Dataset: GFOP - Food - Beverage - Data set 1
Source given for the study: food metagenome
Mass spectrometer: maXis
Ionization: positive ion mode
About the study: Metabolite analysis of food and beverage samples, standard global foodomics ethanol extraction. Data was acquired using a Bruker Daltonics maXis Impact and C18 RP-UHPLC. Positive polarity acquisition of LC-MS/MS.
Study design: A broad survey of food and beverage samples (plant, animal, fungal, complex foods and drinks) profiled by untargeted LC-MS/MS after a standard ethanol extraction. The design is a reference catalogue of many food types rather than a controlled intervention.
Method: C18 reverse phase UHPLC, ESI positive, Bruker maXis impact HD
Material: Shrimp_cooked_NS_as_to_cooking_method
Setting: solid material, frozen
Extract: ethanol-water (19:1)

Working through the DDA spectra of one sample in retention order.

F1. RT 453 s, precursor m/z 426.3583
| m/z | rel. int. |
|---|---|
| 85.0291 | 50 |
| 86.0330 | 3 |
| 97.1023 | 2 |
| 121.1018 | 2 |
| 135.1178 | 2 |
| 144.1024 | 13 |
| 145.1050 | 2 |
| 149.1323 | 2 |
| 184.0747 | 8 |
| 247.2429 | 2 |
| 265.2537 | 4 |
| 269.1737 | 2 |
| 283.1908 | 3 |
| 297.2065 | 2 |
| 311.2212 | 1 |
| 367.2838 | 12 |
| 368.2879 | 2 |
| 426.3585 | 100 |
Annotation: Lipid: CAR 18:1 (C25H47NO4, [M+H]+).

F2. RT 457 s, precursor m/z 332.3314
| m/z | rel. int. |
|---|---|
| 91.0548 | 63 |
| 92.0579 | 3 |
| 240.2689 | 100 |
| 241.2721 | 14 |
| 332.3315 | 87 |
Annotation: The ion is C23H42N+. Likely class: Benzene and substituted derivatives. Estimated probability 1.00.

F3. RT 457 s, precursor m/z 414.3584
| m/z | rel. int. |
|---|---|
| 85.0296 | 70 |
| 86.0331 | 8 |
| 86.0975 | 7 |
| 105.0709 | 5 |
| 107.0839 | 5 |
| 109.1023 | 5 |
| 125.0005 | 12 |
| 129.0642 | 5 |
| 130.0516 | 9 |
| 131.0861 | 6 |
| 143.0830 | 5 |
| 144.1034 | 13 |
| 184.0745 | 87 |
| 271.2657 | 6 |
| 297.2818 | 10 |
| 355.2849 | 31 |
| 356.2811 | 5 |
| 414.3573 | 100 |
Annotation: Fragments are those of a acylcarnitine. Mass fits CAR 17:0, C24H47NO4, as [M+H]+.

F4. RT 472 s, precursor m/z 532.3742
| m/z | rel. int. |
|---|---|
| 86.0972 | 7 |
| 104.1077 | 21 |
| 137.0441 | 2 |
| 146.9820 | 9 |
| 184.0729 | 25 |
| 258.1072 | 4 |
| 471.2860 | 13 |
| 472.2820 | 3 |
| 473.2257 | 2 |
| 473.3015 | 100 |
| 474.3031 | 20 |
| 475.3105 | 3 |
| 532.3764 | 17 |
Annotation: C26H56NO6P, [M+Na]+: LPC O-18:0 or an isomer (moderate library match).

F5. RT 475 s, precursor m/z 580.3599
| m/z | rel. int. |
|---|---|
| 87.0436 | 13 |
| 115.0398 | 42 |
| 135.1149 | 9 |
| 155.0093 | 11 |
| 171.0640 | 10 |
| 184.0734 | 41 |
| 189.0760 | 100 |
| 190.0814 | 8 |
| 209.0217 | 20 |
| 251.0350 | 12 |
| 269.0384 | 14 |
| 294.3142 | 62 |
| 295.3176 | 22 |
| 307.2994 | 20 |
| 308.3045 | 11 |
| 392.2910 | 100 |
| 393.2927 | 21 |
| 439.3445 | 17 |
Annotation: The ion is C28H55NO9P+. Likely class: Glycerophospholipids. Estimated probability 0.93.

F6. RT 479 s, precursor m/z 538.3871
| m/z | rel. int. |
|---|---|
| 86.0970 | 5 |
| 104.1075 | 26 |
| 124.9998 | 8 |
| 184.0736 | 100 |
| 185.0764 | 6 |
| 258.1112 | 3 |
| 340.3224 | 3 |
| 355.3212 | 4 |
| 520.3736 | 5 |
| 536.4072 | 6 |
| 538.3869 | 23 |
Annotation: Fragments are those of a lysophosphatidylcholine. Mass fits LPC 19:0, C27H56NO7P, as [M+H]+.

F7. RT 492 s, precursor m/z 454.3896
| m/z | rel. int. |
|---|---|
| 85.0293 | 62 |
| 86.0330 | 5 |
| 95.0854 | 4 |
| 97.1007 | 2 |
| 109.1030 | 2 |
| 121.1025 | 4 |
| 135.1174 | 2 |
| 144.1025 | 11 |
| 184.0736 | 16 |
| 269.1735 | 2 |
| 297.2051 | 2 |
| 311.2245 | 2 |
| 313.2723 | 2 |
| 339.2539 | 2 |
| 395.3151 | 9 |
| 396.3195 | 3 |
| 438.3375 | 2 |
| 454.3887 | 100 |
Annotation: Fragments are those of a acylcarnitine. Mass fits CAR 20:1, C27H51NO4, as [M+H]+.

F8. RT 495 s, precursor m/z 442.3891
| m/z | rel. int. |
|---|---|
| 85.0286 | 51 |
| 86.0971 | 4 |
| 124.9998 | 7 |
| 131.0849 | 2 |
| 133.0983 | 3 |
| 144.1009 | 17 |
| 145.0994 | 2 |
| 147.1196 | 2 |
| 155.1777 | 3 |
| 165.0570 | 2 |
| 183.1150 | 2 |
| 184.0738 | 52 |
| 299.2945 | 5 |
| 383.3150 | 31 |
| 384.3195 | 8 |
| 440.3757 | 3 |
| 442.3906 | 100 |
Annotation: Lipid: CAR 19:0 (C26H51NO4, [M+H]+).

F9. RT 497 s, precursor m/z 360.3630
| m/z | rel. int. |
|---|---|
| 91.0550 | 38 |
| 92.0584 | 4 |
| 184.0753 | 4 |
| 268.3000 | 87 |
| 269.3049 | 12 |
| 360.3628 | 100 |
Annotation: [M]+ of C25H46N: Cetalkonium, CCCCCCCCCCCCCCCC[N+](C)(C)Cc1ccccc1, or an isomer much like it. Likely class: Benzene and substituted derivatives. Estimated probability 0.97.
Structure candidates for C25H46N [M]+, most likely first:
Cetalkonium, CCCCCCCCCCCCCCCC[N+](C)(C)Cc1ccccc1 (97%)
something else (3%)

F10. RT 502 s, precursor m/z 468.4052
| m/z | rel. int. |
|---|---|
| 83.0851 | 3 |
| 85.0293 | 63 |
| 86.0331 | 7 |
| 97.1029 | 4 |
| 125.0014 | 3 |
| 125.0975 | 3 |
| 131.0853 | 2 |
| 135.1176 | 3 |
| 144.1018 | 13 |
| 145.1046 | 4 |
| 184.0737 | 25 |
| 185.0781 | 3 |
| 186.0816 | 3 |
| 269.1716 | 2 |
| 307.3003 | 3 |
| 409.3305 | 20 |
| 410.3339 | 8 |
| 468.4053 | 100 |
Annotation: acylcarnitine; CAR 21:1; C28H53NO4; [M+H]+.

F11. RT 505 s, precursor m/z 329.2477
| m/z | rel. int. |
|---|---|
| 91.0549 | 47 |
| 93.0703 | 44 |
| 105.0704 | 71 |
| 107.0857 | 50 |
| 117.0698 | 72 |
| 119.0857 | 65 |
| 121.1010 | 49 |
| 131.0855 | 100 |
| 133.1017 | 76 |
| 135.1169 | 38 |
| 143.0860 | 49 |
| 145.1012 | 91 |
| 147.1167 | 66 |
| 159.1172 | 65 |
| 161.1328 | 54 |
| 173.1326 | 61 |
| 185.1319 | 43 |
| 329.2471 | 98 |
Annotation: The ion is C22H33O2+. Likely class: Fatty Acyls. Estimated probability 1.00.

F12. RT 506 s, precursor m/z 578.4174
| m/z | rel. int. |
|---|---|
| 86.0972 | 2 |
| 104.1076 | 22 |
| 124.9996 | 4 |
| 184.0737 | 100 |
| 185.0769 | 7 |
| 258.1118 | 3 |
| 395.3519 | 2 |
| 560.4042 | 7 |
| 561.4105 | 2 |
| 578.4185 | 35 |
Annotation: Lipid: LPC 22:1 (C30H60NO7P, [M+H]+). The chain is known only by its carbons and double bonds.

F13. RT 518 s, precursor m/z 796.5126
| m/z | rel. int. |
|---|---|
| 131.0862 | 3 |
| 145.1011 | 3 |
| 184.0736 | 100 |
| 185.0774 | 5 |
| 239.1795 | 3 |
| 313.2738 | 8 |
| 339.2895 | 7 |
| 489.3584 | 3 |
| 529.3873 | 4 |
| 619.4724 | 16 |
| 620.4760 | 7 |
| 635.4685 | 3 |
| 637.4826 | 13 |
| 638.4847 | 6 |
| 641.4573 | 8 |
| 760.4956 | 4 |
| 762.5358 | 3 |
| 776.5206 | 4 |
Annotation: The ion is C43H75NO10P+. Estimated probability 0.92.

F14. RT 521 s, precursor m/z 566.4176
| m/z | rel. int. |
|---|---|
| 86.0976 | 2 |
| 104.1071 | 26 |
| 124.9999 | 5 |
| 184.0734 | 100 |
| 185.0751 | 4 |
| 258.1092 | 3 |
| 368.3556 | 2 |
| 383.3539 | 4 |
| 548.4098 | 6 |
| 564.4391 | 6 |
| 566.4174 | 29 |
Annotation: Fragments are those of a lysophosphatidylcholine. Mass fits LPC 21:0, C29H60NO7P, as [M+H]+.

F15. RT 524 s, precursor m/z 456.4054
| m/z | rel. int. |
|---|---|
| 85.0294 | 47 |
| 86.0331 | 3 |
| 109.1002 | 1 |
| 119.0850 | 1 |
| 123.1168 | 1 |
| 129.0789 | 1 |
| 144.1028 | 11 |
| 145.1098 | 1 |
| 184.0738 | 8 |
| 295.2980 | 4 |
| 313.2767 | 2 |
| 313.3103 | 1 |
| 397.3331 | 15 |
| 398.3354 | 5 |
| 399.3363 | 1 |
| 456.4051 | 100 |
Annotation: Level 3: CAR 20:0 | C27H53NO4 | [M+H]+. Branching and the place of the chain on the backbone are not determined.

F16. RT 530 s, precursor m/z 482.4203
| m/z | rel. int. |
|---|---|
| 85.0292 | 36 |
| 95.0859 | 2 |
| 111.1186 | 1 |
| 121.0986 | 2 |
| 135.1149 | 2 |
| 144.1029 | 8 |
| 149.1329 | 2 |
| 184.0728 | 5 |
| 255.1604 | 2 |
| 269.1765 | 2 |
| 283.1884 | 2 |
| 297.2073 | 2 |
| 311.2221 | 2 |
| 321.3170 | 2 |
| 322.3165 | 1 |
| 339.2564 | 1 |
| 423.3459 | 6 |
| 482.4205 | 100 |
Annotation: Lipid: CAR 22:1 (C29H55NO4, [M+H]+).

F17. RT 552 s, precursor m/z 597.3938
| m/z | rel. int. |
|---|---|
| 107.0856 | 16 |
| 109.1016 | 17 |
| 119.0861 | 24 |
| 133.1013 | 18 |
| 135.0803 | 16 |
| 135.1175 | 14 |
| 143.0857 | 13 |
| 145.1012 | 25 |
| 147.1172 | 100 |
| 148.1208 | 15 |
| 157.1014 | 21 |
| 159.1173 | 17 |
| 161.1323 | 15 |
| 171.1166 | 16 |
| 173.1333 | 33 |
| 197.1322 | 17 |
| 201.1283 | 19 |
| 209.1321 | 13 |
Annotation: The ion is C40H53O4+. Likely class: Prenol lipids. Estimated probability 1.00.

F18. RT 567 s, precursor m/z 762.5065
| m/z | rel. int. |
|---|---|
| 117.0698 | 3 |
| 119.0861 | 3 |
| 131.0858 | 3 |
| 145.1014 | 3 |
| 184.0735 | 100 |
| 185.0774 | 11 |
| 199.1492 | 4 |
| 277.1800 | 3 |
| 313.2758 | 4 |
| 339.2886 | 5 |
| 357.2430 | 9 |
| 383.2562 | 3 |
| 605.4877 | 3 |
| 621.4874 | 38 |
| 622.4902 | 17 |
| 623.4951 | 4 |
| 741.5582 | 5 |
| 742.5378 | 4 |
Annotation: The ion is C43H73NO8P+. Likely class: Glycerophospholipids. Estimated probability 0.91.

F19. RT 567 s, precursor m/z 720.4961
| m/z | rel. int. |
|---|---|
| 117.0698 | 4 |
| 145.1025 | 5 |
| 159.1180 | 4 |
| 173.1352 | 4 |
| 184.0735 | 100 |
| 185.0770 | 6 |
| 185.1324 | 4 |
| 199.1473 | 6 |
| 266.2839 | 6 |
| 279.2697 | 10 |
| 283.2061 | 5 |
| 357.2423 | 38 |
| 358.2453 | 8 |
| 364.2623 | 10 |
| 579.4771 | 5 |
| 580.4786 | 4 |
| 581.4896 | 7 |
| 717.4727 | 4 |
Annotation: Ion formula probably C41H71NO7P+. Likely class: Glycerophospholipids. Estimated probability 0.66.

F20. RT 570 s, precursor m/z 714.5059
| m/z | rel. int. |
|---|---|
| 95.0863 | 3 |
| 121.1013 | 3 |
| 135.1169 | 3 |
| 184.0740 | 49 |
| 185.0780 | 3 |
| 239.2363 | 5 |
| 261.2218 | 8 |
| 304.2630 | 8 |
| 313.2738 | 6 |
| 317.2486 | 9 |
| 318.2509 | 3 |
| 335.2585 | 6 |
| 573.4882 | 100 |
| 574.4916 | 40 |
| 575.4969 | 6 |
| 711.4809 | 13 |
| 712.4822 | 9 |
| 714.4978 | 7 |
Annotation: The ion is C39H73NO8P+. Likely class: Glycerophospholipids. Estimated probability 1.00.

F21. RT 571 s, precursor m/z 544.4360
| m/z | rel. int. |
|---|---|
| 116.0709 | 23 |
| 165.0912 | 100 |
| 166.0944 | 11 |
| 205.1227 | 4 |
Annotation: The ion is C34H58NO4+. Likely class: Prenol lipids. Estimated probability 0.95.

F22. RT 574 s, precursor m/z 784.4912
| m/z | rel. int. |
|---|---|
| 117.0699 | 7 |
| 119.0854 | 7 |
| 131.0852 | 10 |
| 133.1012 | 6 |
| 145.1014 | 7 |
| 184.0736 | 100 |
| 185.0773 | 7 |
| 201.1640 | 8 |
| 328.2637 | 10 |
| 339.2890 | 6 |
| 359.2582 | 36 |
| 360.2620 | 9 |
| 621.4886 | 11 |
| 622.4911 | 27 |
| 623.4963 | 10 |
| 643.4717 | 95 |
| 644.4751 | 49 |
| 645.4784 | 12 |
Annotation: The ion is C45H71NO8P+. Likely class: Glycerophospholipids. Estimated probability 0.95.

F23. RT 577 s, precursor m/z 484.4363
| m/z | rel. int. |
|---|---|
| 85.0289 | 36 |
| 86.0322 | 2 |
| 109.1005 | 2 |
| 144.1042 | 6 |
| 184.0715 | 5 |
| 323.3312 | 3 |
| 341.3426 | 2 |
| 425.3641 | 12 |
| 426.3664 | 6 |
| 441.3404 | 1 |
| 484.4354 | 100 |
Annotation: The ion is C29H58NO4+. Estimated probability 1.00.

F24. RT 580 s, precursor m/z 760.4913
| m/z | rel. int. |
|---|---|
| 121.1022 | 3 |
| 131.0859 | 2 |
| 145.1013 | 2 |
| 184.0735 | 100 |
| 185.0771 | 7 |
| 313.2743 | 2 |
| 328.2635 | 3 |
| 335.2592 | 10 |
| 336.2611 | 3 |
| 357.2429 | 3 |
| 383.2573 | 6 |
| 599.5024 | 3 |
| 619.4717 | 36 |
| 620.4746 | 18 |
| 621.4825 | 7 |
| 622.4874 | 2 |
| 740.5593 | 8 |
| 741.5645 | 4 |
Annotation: The ion is C43H71NO8P+. Likely class: Glycerophospholipids. Estimated probability 0.99.

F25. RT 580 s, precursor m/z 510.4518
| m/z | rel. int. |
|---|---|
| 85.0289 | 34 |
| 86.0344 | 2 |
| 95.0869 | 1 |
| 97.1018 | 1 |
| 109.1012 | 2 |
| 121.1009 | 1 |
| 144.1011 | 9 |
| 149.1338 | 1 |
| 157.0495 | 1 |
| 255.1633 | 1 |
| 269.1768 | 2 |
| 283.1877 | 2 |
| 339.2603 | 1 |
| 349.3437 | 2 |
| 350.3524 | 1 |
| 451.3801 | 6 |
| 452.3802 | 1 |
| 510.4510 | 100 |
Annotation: Level 3: CAR 24:1 | C31H59NO4 | [M+H]+. The chain is known only by its carbons and double bonds.

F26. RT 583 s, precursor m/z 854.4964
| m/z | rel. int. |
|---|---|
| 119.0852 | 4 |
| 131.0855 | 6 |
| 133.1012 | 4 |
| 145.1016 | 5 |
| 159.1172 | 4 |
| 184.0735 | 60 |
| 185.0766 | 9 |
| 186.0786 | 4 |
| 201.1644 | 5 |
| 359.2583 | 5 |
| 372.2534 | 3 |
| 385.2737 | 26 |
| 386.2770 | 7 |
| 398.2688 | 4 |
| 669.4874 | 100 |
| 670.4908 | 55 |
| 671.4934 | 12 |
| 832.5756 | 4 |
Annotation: [M+H]+ of PS 42:11, C48H72NO10P (rule-based lipid annotation). Only the total of carbons and double bonds is known.

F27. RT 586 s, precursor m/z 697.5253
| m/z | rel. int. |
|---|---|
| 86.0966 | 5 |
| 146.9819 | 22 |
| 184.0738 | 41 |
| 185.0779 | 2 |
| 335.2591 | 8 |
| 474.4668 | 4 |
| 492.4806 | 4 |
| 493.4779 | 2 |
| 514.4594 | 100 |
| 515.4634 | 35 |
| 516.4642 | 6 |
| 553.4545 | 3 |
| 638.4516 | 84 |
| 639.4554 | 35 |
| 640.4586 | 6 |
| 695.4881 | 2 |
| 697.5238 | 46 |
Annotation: Ion C37H75N2NaO6P+, likely [M+Na]+ of C37H75N2O6P; structure open. Likely class: Sphingolipids. Estimated probability 0.98.

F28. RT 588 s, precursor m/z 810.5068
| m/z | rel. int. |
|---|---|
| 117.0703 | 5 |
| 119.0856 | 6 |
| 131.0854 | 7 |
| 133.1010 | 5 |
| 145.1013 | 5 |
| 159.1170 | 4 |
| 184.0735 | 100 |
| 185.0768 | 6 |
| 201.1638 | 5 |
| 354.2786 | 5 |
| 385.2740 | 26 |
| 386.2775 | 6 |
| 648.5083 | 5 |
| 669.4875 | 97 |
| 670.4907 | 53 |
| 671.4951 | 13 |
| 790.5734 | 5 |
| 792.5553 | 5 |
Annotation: The ion is C47H73NO8P+. Estimated probability 0.97.

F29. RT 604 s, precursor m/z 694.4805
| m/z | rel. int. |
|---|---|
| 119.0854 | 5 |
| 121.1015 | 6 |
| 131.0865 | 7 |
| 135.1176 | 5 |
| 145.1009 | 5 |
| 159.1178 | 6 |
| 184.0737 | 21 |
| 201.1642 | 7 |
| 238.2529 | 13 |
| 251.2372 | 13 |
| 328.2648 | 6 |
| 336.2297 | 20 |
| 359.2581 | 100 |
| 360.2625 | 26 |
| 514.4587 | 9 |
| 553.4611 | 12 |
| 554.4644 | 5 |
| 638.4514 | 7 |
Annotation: The ion is C39H69NO7P+. Likely class: Glycerophospholipids. Estimated probability 0.99.
